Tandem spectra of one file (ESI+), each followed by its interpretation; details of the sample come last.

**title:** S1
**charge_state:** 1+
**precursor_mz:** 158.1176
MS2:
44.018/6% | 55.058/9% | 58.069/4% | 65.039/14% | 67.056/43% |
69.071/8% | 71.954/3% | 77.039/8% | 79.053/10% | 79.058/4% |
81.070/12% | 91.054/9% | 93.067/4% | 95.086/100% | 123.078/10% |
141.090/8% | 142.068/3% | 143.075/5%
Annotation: Ion formula C8H16NO2+; adduct and structure open. Likely class: Oxanes. Retention time: 2.4 min.
Assigned peaks: 65.039 C5H5+ | 69.071 C5H9+ | 77.039 C6H5+ | 81.070 C6H9+ | 91.054 C7H7+ | 95.086 C7H11+ | 141.090 C8H13O2+

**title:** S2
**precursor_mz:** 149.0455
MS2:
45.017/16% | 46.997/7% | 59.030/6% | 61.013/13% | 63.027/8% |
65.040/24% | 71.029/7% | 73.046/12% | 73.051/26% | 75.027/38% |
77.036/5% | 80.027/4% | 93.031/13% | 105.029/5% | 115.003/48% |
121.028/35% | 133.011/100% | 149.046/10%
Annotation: Unknown. Retention time: 3.5 min.

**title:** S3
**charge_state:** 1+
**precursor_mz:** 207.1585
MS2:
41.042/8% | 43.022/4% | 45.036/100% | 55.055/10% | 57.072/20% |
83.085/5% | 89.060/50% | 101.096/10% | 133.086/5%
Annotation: [M+H]+, C10H22O4, CCCCOCCOCCOCCO, Triethylene glycol monobutyl ether [level 2]. Retention time: 3.5 min.
Assigned peaks: 89.060 C4H9O2+ (*CCOCCO) | 101.096 C6H13O+ (*CCOCCCC) | 133.086 C6H13O3+ (*CCOCCOCCO)

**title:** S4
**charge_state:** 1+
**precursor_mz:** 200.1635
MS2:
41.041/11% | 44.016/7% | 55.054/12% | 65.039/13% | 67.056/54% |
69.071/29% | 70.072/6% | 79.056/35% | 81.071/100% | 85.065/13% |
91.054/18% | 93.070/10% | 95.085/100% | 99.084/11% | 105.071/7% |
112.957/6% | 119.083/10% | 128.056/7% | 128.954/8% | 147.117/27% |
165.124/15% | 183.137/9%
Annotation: Ion formula C11H22NO2+; adduct and structure open. Retention time: 4.0 min.
Assigned peaks: 55.054 C4H7+ | 65.039 C5H5+ | 81.071 C6H9+ | 85.065 C5H9O+ | 91.054 C7H7+ | 93.070 C7H9+ | 95.085 C7H11+ | 147.117 C11H15+ | 183.137 C11H19O2+

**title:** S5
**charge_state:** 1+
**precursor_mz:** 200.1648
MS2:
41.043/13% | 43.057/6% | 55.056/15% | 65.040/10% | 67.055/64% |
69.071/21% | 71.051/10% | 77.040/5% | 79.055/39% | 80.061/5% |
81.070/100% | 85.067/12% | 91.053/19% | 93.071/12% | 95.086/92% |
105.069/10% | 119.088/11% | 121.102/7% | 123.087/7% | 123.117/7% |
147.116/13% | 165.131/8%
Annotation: Ion formula C11H22NO2+; adduct and structure open. Retention time: 4.0 min.
Assigned peaks: 67.055 C5H7+ | 79.055 C6H7+ | 81.070 C6H9+ | 91.053 C7H7+ | 93.071 C7H9+ | 95.086 C7H11+ | 121.102 C9H13+ | 123.117 C9H15+ | 147.116 C11H15+

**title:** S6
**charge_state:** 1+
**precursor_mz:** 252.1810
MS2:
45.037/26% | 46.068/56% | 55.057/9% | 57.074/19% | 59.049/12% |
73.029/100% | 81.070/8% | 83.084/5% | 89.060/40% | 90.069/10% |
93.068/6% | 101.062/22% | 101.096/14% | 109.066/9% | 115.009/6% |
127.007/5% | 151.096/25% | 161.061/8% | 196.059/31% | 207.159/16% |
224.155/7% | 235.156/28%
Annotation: Ion formula C11H26NO5+; adduct and structure open. This ion alone may not settle the call. Retention time: 4.1 min.
Assigned peaks: 59.049 C3H7O+ | 73.029 C3H5O2+ | 81.070 C6H9+ | 89.060 C4H9O2+ | 101.096 C6H13O+ | 109.066 C7H9O+ | 151.096 C6H15O4+ | 207.159 C10H23O4+

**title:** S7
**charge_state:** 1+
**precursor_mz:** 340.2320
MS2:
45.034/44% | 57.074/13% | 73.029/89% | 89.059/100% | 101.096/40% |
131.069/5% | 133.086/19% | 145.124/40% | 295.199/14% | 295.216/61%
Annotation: Ion C15H34NO7+, likely [M+NH4]+ of C15H30O7; structure open. Retention time: 4.2 min.
Assigned peaks: 45.034 C2H5O+ | 73.029 C3H5O2+ | 89.059 C4H9O2+ | 101.096 C6H13O+ | 131.069 C6H11O3+ | 133.086 C6H13O3+
Candidates for C15H30O7 [M+NH4]+, with the chance of each: CCCCOCCOCCOCCOCCOCCOC=O (in silico) 0.23 | other 0.77

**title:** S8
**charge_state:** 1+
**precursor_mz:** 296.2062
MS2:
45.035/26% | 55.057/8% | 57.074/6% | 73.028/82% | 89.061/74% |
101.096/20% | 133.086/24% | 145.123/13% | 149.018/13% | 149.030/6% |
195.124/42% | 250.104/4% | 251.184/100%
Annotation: Ion C13H30NO6+, likely [M+NH4]+ of C13H26O6; structure open. Retention time: 4.2 min.
Assigned peaks: 73.028 C3H5O2+ | 101.096 C6H13O+ | 133.086 C6H13O3+ | 145.123 C8H17O2+ | 195.124 C8H19O5+ | 251.184 C12H27O5+
Candidates for C13H26O6 [M+NH4]+, with the chance of each: CCCCOCCOCCOCCOCCOC=O (in silico) 0.22 | other 0.78

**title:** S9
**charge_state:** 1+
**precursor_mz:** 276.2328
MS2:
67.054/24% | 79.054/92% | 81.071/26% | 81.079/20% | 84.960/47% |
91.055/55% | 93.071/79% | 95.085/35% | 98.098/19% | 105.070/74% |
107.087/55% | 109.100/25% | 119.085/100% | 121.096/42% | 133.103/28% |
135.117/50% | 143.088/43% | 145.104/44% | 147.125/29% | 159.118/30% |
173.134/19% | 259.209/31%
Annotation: Ion formula C18H30NO+; adduct and structure open. Retention time: 4.6 min.
Assigned peaks: 67.054 C5H7+ | 79.054 C6H7+ | 81.071 C6H9+ | 91.055 C7H7+ | 93.071 C7H9+ | 95.085 C7H11+ | 105.070 C8H9+ | 109.100 C8H13+ | 119.085 C9H11+ | 135.117 C10H15+

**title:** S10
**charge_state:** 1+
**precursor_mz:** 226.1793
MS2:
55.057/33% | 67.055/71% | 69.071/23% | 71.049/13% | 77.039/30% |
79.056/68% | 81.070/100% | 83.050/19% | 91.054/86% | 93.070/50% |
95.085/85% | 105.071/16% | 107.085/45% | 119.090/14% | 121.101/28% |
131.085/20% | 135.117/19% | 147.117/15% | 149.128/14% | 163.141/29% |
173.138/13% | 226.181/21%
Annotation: Ion formula C13H24NO2+; adduct and structure open. Retention time: 4.7 min.
Assigned peaks: 67.055 C5H7+ | 69.071 C5H9+ | 71.049 C4H7O+ | 77.039 C6H5+ | 81.070 C6H9+ | 91.054 C7H7+ | 93.070 C7H9+ | 95.085 C7H11+ | 105.071 C8H9+ | 107.085 C8H11+ | 121.101 C9H13+ | 131.085 C10H11+ | 135.117 C10H15+ | 147.117 C11H15+ | 226.181 C13H24NO2+ precursor

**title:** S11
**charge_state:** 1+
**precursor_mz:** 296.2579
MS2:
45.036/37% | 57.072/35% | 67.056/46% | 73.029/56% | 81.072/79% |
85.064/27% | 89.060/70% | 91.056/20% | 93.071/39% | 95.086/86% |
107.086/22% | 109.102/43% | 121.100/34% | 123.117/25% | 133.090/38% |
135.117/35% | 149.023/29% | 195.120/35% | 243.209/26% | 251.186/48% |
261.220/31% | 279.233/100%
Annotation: Ion formula C18H34NO2+; adduct and structure open. Retention time: 5.0 min.
Assigned peaks: 73.029 C3H5O2+ | 85.064 C5H9O+ | 93.071 C7H9+ | 95.086 C7H11+ | 107.086 C8H11+ | 109.102 C8H13+ | 121.100 C9H13+ | 123.117 C9H15+ | 135.117 C10H15+ | 243.209 C18H27+ | 261.220 C18H29O+ | 279.233 C18H31O2+

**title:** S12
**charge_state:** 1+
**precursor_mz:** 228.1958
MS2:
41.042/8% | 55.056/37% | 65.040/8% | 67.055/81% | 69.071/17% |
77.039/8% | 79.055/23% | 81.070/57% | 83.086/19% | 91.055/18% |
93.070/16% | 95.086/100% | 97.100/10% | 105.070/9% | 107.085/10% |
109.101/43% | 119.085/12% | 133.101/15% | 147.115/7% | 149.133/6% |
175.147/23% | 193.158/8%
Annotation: Ion formula C13H26NO2+; adduct and structure open. Retention time: 5.1 min.
Assigned peaks: 69.071 C5H9+ | 77.039 C6H5+ | 79.055 C6H7+ | 81.070 C6H9+ | 83.086 C6H11+ | 91.055 C7H7+ | 93.070 C7H9+ | 95.086 C7H11+ | 97.100 C7H13+ | 105.070 C8H9+ | 107.085 C8H11+ | 109.101 C8H13+ | 119.085 C9H11+ | 133.101 C10H13+ | 149.133 C11H17+ | 175.147 C13H19+ | 193.158 C13H21O+

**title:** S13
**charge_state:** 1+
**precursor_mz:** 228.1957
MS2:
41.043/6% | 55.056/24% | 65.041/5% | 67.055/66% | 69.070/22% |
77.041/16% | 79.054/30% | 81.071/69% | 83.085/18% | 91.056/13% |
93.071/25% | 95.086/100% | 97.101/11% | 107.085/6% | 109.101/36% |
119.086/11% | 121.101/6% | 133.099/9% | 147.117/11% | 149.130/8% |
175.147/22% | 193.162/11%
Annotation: Ion formula C13H26NO2+; adduct and structure open. Retention time: 5.2 min.
Assigned peaks: 69.070 C5H9+ | 79.054 C6H7+ | 81.071 C6H9+ | 83.085 C6H11+ | 93.071 C7H9+ | 95.086 C7H11+ | 97.101 C7H13+ | 107.085 C8H11+ | 109.101 C8H13+ | 119.086 C9H11+ | 121.101 C9H13+ | 147.117 C11H15+

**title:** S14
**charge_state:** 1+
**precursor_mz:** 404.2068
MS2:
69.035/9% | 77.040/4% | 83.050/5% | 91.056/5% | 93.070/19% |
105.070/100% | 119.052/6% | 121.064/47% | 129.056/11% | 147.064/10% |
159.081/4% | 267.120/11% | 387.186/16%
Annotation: Ion C22H30NO6+, likely [M+NH4]+ of C22H26O6; structure open. Retention time: 5.2 min.
Assigned peaks: 93.070 C7H9+ | 105.070 C8H9+ | 121.064 C8H9O+ | 147.064 C6H11O4+
Candidates for C22H26O6 [M+NH4]+, with the chance of each: Cc1ccc(C2OC3COC(c4ccc(C)cc4)OC3C(C(O)CO)O2)cc1 0.47 | Cc1ccc(C2OCC(C(O)C(O)C3COC(c4ccc(C)cc4)O3)O2)cc1 0.09 | Cc1ccccc1C1OC2COC(c3ccccc3C)OC2C(C(O)CO)O1 0.04 | Cc1ccc(C2OCC(C3OC(c4ccc(C)cc4)OC3C(O)CO)O2)cc1 0.03 | other 0.37

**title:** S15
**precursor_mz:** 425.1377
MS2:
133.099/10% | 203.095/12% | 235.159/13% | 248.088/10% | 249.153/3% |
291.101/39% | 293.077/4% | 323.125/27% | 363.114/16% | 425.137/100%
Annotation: No confident match or formula. Retention time: 5.4 min.

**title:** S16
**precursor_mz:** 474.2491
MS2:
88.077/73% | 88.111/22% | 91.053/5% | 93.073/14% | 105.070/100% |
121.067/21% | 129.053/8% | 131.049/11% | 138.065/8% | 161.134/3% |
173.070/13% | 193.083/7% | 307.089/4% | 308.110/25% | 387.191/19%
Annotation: Unknown. Retention time: 5.5 min.

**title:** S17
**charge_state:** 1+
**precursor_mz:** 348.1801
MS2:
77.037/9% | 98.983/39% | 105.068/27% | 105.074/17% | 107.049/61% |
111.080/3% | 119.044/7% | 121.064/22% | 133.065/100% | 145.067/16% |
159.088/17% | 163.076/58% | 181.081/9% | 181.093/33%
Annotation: Ion formula C19H26NO5+; adduct and structure open. Retention time: 5.6 min.
Assigned peaks: 107.049 C7H7O+ | 121.064 C8H9O+ | 133.065 C9H9O+ | 163.076 C10H11O2+

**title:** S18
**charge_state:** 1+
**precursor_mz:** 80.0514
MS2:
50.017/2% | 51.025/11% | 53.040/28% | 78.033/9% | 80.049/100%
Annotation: Ion formula C5H6N+; adduct and structure open. Retention time: 5.6 min.
Assigned peaks: 53.040 C4H5+ | 80.049 C5H6N+ precursor

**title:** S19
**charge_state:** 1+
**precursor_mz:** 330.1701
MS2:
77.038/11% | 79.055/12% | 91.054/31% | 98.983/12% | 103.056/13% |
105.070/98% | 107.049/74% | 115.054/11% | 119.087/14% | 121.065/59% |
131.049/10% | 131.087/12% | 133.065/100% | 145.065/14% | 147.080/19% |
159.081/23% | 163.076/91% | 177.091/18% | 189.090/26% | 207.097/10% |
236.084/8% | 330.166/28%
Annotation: C19H20O4, [M+NH4]+: 2,2`-{Methylenebis[(4,1-phenylene)oxymethylene]}bis(oxirane) or an isomer (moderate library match). c1cc(OCC2CO2)ccc1Cc1ccc(OCC2CO2)cc1. Retention time: 5.6 min.
Assigned peaks: 77.038 C6H5+ | 79.055 C6H7+ | 91.054 C7H7+ | 107.049 C7H7O+ | 115.054 C9H7+ | 121.065 C8H9O+ | 133.065 C9H9O+ | 145.065 C10H9O+ | 147.080 C10H11O+ | 159.081 C11H11O+ | 163.076 C10H11O2+ | 189.090 C12H13O2+ | 330.166 C19H24NO4+ precursor

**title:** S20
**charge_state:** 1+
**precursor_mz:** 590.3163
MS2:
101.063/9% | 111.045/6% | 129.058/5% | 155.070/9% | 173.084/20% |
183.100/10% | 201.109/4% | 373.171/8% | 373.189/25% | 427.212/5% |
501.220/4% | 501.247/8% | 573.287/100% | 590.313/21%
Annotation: Ion formula C28H48NO12+; adduct and structure open. Retention time: 5.6 min.
Assigned peaks: 111.045 C6H7O2+ | 155.070 C8H11O3+ | 173.084 C11H11NO+• | 373.171 C14H29O11+ | 427.212 C25H31O6+ | 501.247 C28H37O8+ | 573.287 C28H45O12+ | 590.313 C28H48NO12+ precursor

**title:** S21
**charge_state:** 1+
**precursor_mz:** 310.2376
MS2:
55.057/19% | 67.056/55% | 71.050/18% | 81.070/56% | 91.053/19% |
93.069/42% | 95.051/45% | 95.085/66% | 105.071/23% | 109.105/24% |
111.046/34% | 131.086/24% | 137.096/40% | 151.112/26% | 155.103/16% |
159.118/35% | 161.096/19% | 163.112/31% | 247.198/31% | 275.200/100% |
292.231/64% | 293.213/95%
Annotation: Ion formula C18H32NO3+; adduct and structure open. Retention time: 5.6 min.
Assigned peaks: 71.050 C4H7O+ | 81.070 C6H9+ | 93.069 C7H9+ | 95.085 C7H11+ | 131.086 C10H11+ | 137.096 C9H13O+ | 151.112 C10H15O+ | 159.118 C12H15+ | 161.096 C11H13O+ | 163.112 C11H15O+ | 275.200 C18H27O2+ | 293.213 C18H29O3+

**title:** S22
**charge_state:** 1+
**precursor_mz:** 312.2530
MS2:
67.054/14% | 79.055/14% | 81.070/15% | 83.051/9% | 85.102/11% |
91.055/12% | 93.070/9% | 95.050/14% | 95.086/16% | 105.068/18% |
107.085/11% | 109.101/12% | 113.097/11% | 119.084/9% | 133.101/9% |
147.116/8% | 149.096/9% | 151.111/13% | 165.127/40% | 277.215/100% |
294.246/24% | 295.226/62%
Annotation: Ion formula C18H34NO3+; adduct and structure open. Retention time: 5.7 min.
Assigned peaks: 67.054 C5H7+ | 79.055 C6H7+ | 81.070 C6H9+ | 85.102 C6H13+ | 91.055 C7H7+ | 93.070 C7H9+ | 95.086 C7H11+ | 107.085 C8H11+ | 109.101 C8H13+ | 133.101 C10H13+ | 147.116 C11H15+ | 149.096 C10H13O+ | 151.111 C10H15O+ | 165.127 C11H17O+ | 277.215 C18H29O2+ | 295.226 C18H31O3+

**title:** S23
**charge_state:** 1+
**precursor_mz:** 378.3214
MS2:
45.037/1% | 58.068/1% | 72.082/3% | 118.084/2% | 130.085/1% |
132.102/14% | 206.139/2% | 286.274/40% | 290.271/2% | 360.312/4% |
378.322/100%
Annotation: Ion formula C20H44NO5+; adduct and structure open. Retention time: 5.8 min.
Assigned peaks: 132.102 C6H14NO2+ | 206.139 C9H20NO4+ | 286.274 C17H36NO2+ | 360.312 C20H42NO4+ | 378.322 C20H44NO5+ precursor
Candidates for C20H44NO5 [M]+, with the chance of each: CCCCCCCCCCCC[N+](CCO)(CC(O)CO)CC(O)CO (in silico) 0.20 | other 0.80

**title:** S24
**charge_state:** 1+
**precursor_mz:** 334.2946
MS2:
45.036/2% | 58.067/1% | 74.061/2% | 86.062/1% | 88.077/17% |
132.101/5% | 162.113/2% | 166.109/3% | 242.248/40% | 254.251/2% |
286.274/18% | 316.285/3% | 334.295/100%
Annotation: Ion formula C18H40NO4+; adduct and structure open. Likely class: Organonitrogen compounds. Retention time: 5.9 min.
Assigned peaks: 88.077 C4H10NO+ | 132.101 C6H14NO2+ | 242.248 C15H32NO+ | 286.274 C17H36NO2+ | 316.285 C18H38NO3+ | 334.295 C18H40NO4+ precursor

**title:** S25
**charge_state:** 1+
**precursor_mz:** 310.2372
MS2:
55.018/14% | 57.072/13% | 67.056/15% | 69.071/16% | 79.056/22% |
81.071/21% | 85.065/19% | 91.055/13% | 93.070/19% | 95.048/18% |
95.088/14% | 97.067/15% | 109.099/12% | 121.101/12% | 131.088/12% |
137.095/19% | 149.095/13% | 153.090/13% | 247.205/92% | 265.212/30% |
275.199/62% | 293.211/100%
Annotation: Ion formula C18H32NO3+; adduct and structure open. Retention time: 5.9 min.
Assigned peaks: 55.018 C3H3O+ | 69.071 C5H9+ | 85.065 C5H9O+ | 91.055 C7H7+ | 93.070 C7H9+ | 95.048 C6H7O+ | 121.101 C9H13+ | 137.095 C9H13O+ | 149.095 C10H13O+ | 247.205 C17H27O+ | 275.199 C18H27O2+ | 293.211 C18H29O3+

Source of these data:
Source given for the study: unidentified soil organisms
Instrument: TripleTOF 5600
This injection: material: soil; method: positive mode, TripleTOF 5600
Study: Nitrogen deposition soil samples
